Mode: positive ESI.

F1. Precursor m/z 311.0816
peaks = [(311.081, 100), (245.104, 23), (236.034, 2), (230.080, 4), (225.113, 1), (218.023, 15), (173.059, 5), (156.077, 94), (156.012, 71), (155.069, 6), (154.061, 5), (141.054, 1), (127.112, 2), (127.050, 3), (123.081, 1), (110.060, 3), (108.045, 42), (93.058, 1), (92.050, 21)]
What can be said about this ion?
Level 2: Sulfadimethoxine | C12H14N4O4S | [M+H]+ | COc1cc(NS(=O)(=O)c2ccc(N)cc2)nc(OC)n1. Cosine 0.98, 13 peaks. Observed at 3.5 min.
Annotated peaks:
  311.081 precursor
  245.104 C12H13N4O2+ (loss of H2O2S)
  218.023 C6H8N3O4S+ (loss of C6H7N)
  156.077 C6H10N3O2+
  156.012 C6H6NO2S+
  154.061 C6H8N3O2+
  127.050 C5H7N2O2+
  110.060 C6H8NO+
  108.045 C6H6NO+
  92.050 C6H6N+

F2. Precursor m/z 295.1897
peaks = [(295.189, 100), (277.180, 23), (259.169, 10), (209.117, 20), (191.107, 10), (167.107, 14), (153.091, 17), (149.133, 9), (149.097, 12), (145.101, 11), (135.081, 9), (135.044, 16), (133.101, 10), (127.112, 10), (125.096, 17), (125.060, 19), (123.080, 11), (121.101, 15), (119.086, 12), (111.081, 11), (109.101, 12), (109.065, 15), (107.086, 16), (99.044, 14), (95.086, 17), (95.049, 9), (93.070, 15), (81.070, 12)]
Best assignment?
Ion formula C17H27O4+; adduct and structure open. Observed at 3.5 min.
Annotated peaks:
  295.189 precursor
  277.180 C17H25O3+ (loss of H2O)
  259.169 C17H23O2+ (loss of 2 H2O)
  209.117 C12H17O3+ (loss of C5H10O)
  191.107 C12H15O2+
  167.107 C10H15O2+
  153.091 C9H13O2+
  149.133 C11H17+
  149.097 C10H13O+
  145.101 C11H13+
  135.081 C9H11O+
  135.044 C8H7O2+
  133.101 C10H13+
  127.112 C8H15O+
  125.096 C8H13O+
  125.060 C7H9O2+
  123.080 C8H11O+
  121.101 C9H13+
  119.086 C9H11+
  111.081 C7H11O+
  109.101 C8H13+
  109.065 C7H9O+
  107.086 C8H11+
  99.044 C5H7O2+
  95.086 C7H11+
  95.049 C6H7O+
  93.070 C7H9+
  81.070 C6H9+

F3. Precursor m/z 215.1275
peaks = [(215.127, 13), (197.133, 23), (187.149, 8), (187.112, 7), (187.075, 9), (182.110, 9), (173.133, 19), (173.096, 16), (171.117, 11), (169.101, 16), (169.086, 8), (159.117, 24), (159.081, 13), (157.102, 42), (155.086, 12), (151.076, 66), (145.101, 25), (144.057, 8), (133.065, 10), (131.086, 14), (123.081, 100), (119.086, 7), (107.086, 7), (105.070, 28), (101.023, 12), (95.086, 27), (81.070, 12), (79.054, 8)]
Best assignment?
C11H19O4+; most likely C11H18O4 as [M+H]+. No structure assigned. Observed at 3.5 min.
Annotated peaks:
  215.127 precursor
  169.086 C9H13O3+ (loss of C2H6O)
  151.076 C9H11O2+ (loss of C2H8O2)
  133.065 C9H9O+ (loss of C2H10O3)
  131.086 C10H11+ (loss of CH8O4)
  123.081 C8H11O+ (loss of C3H8O3)
  119.086 C9H11+ (loss of C2H8O4)
  107.086 C8H11+
  105.070 C8H9+
  101.023 C4H5O3+
  95.086 C7H11+
  81.070 C6H9+
  79.054 C6H7+

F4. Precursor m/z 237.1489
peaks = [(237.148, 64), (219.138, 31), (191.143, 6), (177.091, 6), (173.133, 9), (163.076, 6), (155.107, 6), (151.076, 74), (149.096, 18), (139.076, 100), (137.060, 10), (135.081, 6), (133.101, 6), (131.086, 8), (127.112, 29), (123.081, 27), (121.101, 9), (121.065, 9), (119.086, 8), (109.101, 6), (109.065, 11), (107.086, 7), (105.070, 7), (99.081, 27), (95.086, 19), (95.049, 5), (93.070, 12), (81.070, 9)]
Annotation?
Ion formula C14H21O3+; adduct and structure open. Observed at 3.5 min.
Annotated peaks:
  237.148 precursor
  219.138 C14H19O2+ (loss of H2O)
  191.143 C13H19O+ (loss of CH2O2)
  177.091 C11H13O2+ (loss of C3H8O)
  173.133 C13H17+ (loss of CH2O2 + H2O)
  163.076 C10H11O2+ (loss of C4H10O)
  155.107 C9H15O2+ (loss of C5H6O)
  151.076 C9H11O2+ (loss of C5H10O)
  149.096 C10H13O+ (loss of C4H8O2)
  139.076 C8H11O2+ (loss of C6H10O)
  137.060 C8H9O2+
  135.081 C9H11O+
  133.101 C10H13+
  131.086 C10H11+
  127.112 C8H15O+
  123.081 C8H11O+
  121.101 C9H13+
  121.065 C8H9O+
  119.086 C9H11+
  109.101 C8H13+
  109.065 C7H9O+
  107.086 C8H11+
  105.070 C8H9+
  99.081 C6H11O+
  95.086 C7H11+
  95.049 C6H7O+
  93.070 C7H9+
  81.070 C6H9+

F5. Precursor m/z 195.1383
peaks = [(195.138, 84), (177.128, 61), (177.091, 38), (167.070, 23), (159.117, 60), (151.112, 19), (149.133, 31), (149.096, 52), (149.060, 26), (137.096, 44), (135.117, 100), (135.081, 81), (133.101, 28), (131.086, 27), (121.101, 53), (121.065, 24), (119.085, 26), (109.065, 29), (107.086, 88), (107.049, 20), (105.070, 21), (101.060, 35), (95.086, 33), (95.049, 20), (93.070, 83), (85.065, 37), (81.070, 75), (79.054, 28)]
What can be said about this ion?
Ion formula C12H19O2+; adduct and structure open. Observed at 3.5 min.
Annotated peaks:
  195.138 precursor
  177.128 C12H17O+ (loss of H2O)
  159.117 C12H15+ (loss of 2 H2O)
  151.112 C10H15O+ (loss of C2H4O)
  149.133 C11H17+ (loss of CH2O2)
  149.096 C10H13O+ (loss of C2H6O)
  137.096 C9H13O+ (loss of C3H6O)
  135.117 C10H15+ (loss of C2H4O2)
  135.081 C9H11O+ (loss of C3H8O)
  133.101 C10H13+ (loss of C2H6O2)
  131.086 C10H11+ (loss of C2H8O2)
  121.101 C9H13+ (loss of C3H6O2)
  121.065 C8H9O+ (loss of C4H10O)
  119.085 C9H11+ (loss of C3H8O2)
  109.065 C7H9O+ (loss of C5H10O)
  107.086 C8H11+ (loss of C4H8O2)
  107.049 C7H7O+ (loss of C5H12O)
  105.070 C8H9+ (loss of C4H10O2)
  101.060 C5H9O2+ (loss of C7H10)
  95.086 C7H11+
  95.049 C6H7O+
  93.070 C7H9+
  85.065 C5H9O+
  81.070 C6H9+
  79.054 C6H7+

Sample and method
Species named by the depositors: Homo sapiens
Mass spectrometer: Q Exactive
Preparation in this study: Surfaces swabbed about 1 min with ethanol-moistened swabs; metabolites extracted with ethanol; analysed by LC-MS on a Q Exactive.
Setting: house
Material: surface swab
Extract: ethanol
Project: Homechem LCMS data
Tags: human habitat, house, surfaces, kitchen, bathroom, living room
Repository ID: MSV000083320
